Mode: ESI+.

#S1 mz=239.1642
• 207.138 — 999 = C13H19O2+ loss of CH4O,
• 179.143 — 474 = C12H19O+ loss of C2H4O2,
• 239.164 — 473 = precursor,
• 165.128 — 410 = C11H17O+ loss of C3H6O2,
• 161.133 — 385 = C12H17+ loss of C2H6O3,
• 189.128 — 311 = C13H17O+ loss of CH6O2,
• 123.081 — 271 = C8H11O+,
• 147.117 — 259 = C11H15+ loss of C3H8O3,
• 119.086 — 208 = C9H11+,
• 100.112 — 186,
• 95.086 — 183 = C7H11+,
• 179.107 — 162 = C11H15O2+ loss of C3H8O,
• 221.154 — 155 = C14H21O2+ loss of H2O,
• 81.070 — 149 = C6H9+,
• 105.070 — 141 = C8H9+,
• 133.101 — 140 = C10H13+,
• 165.091 — 131 = C10H13O2+ loss of C4H10O,
• 91.054 — 129 = C7H7+,
• 107.086 — 122 = C8H11+,
• 109.065 — 118 = C7H9O+,
• 93.070 — 118 = C7H9+,
• 121.101 — 116 = C9H13+
Annotation: Ion formula C14H23O3+; adduct and structure open. Estimated probability 1.00. Elutes at 9.7 min.

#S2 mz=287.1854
• 241.143 — 999 = C13H21O4+ loss of C2H6O,
• 167.143 — 556 = C11H19O+,
• 223.133 — 498 = C13H19O3+ loss of C2H8O2,
• 111.044 — 370 = C6H7O2+,
• 195.138 — 343 = C12H19O2+ loss of C3H8O3,
• 205.122 — 285 = C13H17O2+ loss of C2H10O3,
• 177.128 — 200 = C12H17O+,
• 81.070 — 181 = C6H9+,
• 159.117 — 158 = C12H15+,
• 149.133 — 158 = C11H17+,
• 95.086 — 151 = C7H11+,
• 145.101 — 140 = C11H13+,
• 107.086 — 137 = C8H11+,
• 187.112 — 116 = C13H15O+,
• 135.117 — 103 = C10H15+,
• 123.117 — 102 = C9H15+,
• 83.049 — 88 = C5H7O+,
• 93.070 — 87 = C7H9+,
• 121.101 — 86 = C9H13+,
• 109.101 — 79 = C8H13+,
• 97.065 — 63 = C6H9O+,
• 169.101 — 63 = C13H13+
Annotation: Likely formula C15H26O5 ([M+H]+, ion C15H27O5+). Estimated probability 0.99. Elutes at 9.8 min.

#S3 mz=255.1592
• 223.133 — 999 = C13H19O3+ loss of CH4O,
• 205.122 — 951 = C13H17O2+ loss of CH6O2,
• 237.185 — 896,
• 177.127 — 666 = C12H17O+ loss of C2H6O3,
• 167.143 — 572 = C11H19O+ loss of C3H4O3,
• 95.086 — 518 = C7H11+,
• 195.138 — 505 = C12H19O2+ loss of C2H4O2,
• 121.101 — 494 = C9H13+,
• 135.117 — 486 = C10H15+,
• 107.086 — 476 = C8H11+,
• 149.133 — 459 = C11H17+,
• 111.044 — 456 = C6H7O2+,
• 81.070 — 443 = C6H9+,
• 109.101 — 423 = C8H13+,
• 241.144 — 375 = C13H21O4+ loss of CH2,
• 159.117 — 369 = C12H15+ loss of C2H8O4,
• 93.070 — 334 = C7H9+,
• 163.112 — 325 = C11H15O+ loss of C3H8O3,
• 83.086 — 323 = C6H11+,
• 145.101 — 298 = C11H13+,
• 165.091 — 275 = C10H13O2+ loss of C4H10O2,
• 201.164 — 273
Annotation: Likely formula C14H22O4 ([M+H]+, ion C14H23O4+). Estimated probability 0.94. Elutes at 9.8 min.

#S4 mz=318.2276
• 191.143 — 999 = C13H19O+,
• 223.169 — 979 = C14H23O2+ loss of C2H9NO3,
• 173.133 — 880 = C13H17+,
• 283.169 — 179,
• 95.086 — 172 = C7H11+,
• 237.148 — 158 = C14H21O3+ loss of C2H11NO2,
• 81.070 — 152 = C6H9+,
• 269.175 — 149 = C15H25O4+ loss of CH7NO,
• 219.138 — 131 = C14H19O2+ loss of C2H13NO3,
• 149.133 — 125 = C11H17+,
• 125.060 — 103 = C7H9O2+,
• 175.148 — 100 = C13H19+,
• 251.164 — 98 = C15H23O3+ loss of CH9NO2,
• 193.159 — 96 = C13H21O+,
• 131.086 — 96 = C10H11+,
• 107.086 — 91 = C8H11+,
• 109.101 — 89 = C8H13+,
• 139.075 — 88 = C8H11O2+,
• 163.148 — 77 = C12H19+,
• 147.117 — 73 = C11H15+,
• 111.080 — 47 = C7H11O+,
• 93.070 — 46 = C7H9+
Annotation: Likely formula C16H28O5 ([M+NH4]+, ion C16H32NO5+). Estimated probability 0.99. Elutes at 9.8 min.

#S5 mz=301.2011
• 173.133 — 999 = C13H17+,
• 191.143 — 960 = C13H19O+,
• 241.135 — 779,
• 95.086 — 608 = C7H11+,
• 223.169 — 589 = C14H23O2+ loss of C2H6O3,
• 81.070 — 506 = C6H9+,
• 251.201 — 430,
• 107.086 — 371 = C8H11+,
• 109.101 — 355 = C8H13+,
• 149.133 — 340 = C11H17+,
• 219.138 — 326 = C14H19O2+ loss of C2H10O3,
• 125.060 — 319 = C7H9O2+,
• 121.101 — 311 = C9H13+,
• 93.070 — 300 = C7H9+,
• 131.086 — 257 = C10H11+,
• 135.117 — 255 = C10H15+,
• 135.081 — 236 = C9H11O+,
• 133.101 — 217 = C10H13+,
• 283.228 — 208,
• 283.170 — 207,
• 145.101 — 204 = C11H13+,
• 85.065 — 186 = C5H9O+
Annotation: Likely formula C16H28O5 ([M+H]+, ion C16H29O5+). Estimated probability 0.90. Elutes at 9.8 min.

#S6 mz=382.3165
• 173.154 — 999 = C10H21O2+,
• 115.112 — 520 = C7H15O+,
• 117.091 — 422 = C6H13O2+,
• 333.170 — 398,
• 131.086 — 329 = C10H11+,
• 315.159 — 307,
• 173.096 — 295,
• 287.164 — 283,
• 347.185 — 264,
• 255.139 — 263,
• 365.290 — 257 = C19H41O6+ loss of NH3,
• 127.112 — 216 = C8H15O+,
• 95.086 — 211 = C7H11+,
• 273.148 — 193,
• 107.086 — 190 = C8H11+,
• 305.175 — 184,
• 109.101 — 180 = C8H13+,
• 301.144 — 180,
• 227.143 — 180,
• 205.122 — 179,
• 347.223 — 179,
• 145.101 — 173 = C11H13+
Annotation: Likely formula C19H40O6 ([M+NH4]+, ion C19H44NO6+). Class: Organooxygen compounds. Estimated probability 0.94. Elutes at 9.8 min.

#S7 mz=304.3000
• 304.300 — 999 = precursor,
• 91.054 — 466 = C7H7+,
• 212.237 — 271 = C14H30N+ loss of C7H8
Annotation: Ion formula C21H38N+; adduct and structure open. Class: Benzene and substituted derivatives. Estimated probability 1.00. Elutes at 9.8 min.

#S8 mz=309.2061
• 245.154 — 999 = C16H21O2+ loss of C2H8O2,
• 217.159 — 704 = C15H21O+ loss of C3H8O3,
• 199.148 — 181 = C15H19+,
• 277.180 — 176 = C17H25O3+ loss of CH4O,
• 171.117 — 158,
• 227.143 — 128 = C16H19O+ loss of C2H10O3,
• 189.128 — 120 = C13H17O+,
• 157.101 — 116 = C12H13+,
• 185.133 — 106,
• 149.096 — 105 = C10H13O+,
• 161.096 — 95 = C11H13O+,
• 175.112 — 90 = C12H15O+,
• 133.101 — 89 = C10H13+,
• 143.086 — 85 = C11H11+,
• 163.112 — 81 = C11H15O+,
• 145.101 — 74 = C11H13+,
• 119.086 — 74 = C9H11+,
• 217.123 — 73,
• 147.117 — 68 = C11H15+,
• 107.086 — 66 = C8H11+,
• 203.107 — 64,
• 161.133 — 64 = C12H17+
Annotation: Ion formula C18H29O4+; adduct and structure open. Estimated probability 1.00. Elutes at 9.8 min.

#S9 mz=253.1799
• 221.154 — 999 = C14H21O2+ loss of CH4O,
• 253.180 — 489 = precursor,
• 203.143 — 459 = C14H19O+ loss of CH6O2,
• 235.112 — 444,
• 175.148 — 438 = C13H19+ loss of C2H6O3,
• 175.075 — 389,
• 193.159 — 381 = C13H21O+ loss of C2H4O2,
• 239.070 — 267,
• 133.101 — 215 = C10H13+,
• 119.086 — 178 = C9H11+,
• 95.086 — 158 = C7H11+,
• 147.117 — 135 = C11H15+,
• 193.101 — 130,
• 81.070 — 123 = C6H9+,
• 107.086 — 121 = C8H11+,
• 161.133 — 119 = C12H17+ loss of C3H8O3,
• 151.112 — 117 = C10H15O+,
• 179.107 — 113 = C11H15O2+ loss of C4H10O,
• 161.096 — 108,
• 185.133 — 106 = C14H17+ loss of CH8O3,
• 85.065 — 99 = C5H9O+,
• 121.101 — 98 = C9H13+
Annotation: Ion formula C15H25O3+; adduct and structure open. Estimated probability 1.00. Elutes at 9.9 min.

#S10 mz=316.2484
• 203.180 — 999 = C15H23+,
• 95.086 — 818 = C7H11+,
• 125.096 — 511 = C8H13O+,
• 189.112 — 461 = C9H17O4+,
• 121.101 — 434 = C9H13+,
• 249.185 — 331 = C16H25O2+ loss of CH9NO2,
• 109.101 — 318 = C8H13+,
• 267.196 — 241 = C16H27O3+ loss of CH7NO,
• 81.070 — 224 = C6H9+,
• 123.117 — 203 = C9H15+,
• 107.086 — 197 = C8H11+,
• 221.190 — 181 = C15H25O+ loss of C2H9NO3,
• 171.102 — 180 = C9H15O3+,
• 207.174 — 178 = C14H23O+,
• 97.101 — 161 = C7H13+,
• 147.117 — 150 = C11H15+,
• 123.080 — 140 = C8H11O+,
• 203.128 — 133 = C10H19O4+,
• 189.164 — 117 = C14H21+,
• 135.117 — 114 = C10H15+,
• 83.086 — 113 = C6H11+,
• 299.221 — 111
Annotation: Ion formula C17H34NO4+; adduct and structure open. Estimated probability 1.00. Elutes at 9.9 min.

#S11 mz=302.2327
• 253.180 — 999 = C15H25O3+ loss of CH7NO,
• 225.185 — 286 = C14H25O2+ loss of C2H7NO2,
• 235.169 — 215 = C15H23O2+ loss of CH9NO2,
• 267.196 — 157 = C16H27O3+ loss of H2O + NH3,
• 151.112 — 130 = C10H15O+,
• 189.164 — 123 = C14H21+,
• 95.086 — 106 = C7H11+,
• 85.064 — 105 = C5H9O+,
• 115.039 — 103 = C5H7O3+,
• 123.117 — 86 = C9H15+,
• 133.101 — 85 = C10H13+,
• 81.069 — 75 = C6H9+,
• 207.174 — 72 = C14H23O+ loss of C2H9NO3,
• 135.117 — 70 = C10H15+,
• 109.101 — 68 = C8H13+,
• 107.086 — 67 = C8H11+,
• 228.138 — 59,
• 127.075 — 57 = C7H11O2+,
• 83.085 — 56 = C6H11+,
• 217.159 — 56 = C15H21O+ loss of CH11NO3,
• 175.148 — 52 = C13H19+,
• 97.101 — 49 = C7H13+
Annotation: Likely formula C16H28O4 ([M+NH4]+, ion C16H32NO4+). Estimated probability 0.95. Elutes at 9.9 min.

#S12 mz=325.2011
• 279.196 — 999 = C17H27O3+ loss of CH2O2,
• 95.086 — 619 = C7H11+,
• 121.101 — 577 = C9H13+,
• 275.201 — 575,
• 81.070 — 574 = C6H9+,
• 107.086 — 542 = C8H11+,
• 109.101 — 541 = C8H13+,
• 119.086 — 518 = C9H11+,
• 293.176 — 496 = C17H25O4+ loss of CH4O,
• 275.164 — 469 = C17H23O3+ loss of CH6O2,
• 93.070 — 443 = C7H9+,
• 159.117 — 441 = C12H15+,
• 209.116 — 440 = C12H17O3+,
• 133.101 — 424 = C10H13+,
• 163.112 — 416 = C11H15O+,
• 145.101 — 415 = C11H13+,
• 191.107 — 414 = C12H15O2+,
• 123.080 — 411 = C8H11O+,
• 135.117 — 380 = C10H15+,
• 137.096 — 377 = C9H13O+,
• 149.096 — 376 = C10H13O+,
• 247.170 — 368 = C16H23O2+ loss of C2H6O3
Annotation: Ion formula C18H29O5+; adduct and structure open. Estimated probability 1.00. Elutes at 9.9 min.

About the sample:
Mass spectrometer: Q Exactive
Study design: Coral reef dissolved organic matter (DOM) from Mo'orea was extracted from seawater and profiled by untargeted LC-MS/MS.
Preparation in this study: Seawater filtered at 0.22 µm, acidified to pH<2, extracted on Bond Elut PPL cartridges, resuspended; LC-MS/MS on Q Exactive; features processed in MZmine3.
Method: Q Exactive LC-MS/MS, PPL extract
Run type: standard
Study: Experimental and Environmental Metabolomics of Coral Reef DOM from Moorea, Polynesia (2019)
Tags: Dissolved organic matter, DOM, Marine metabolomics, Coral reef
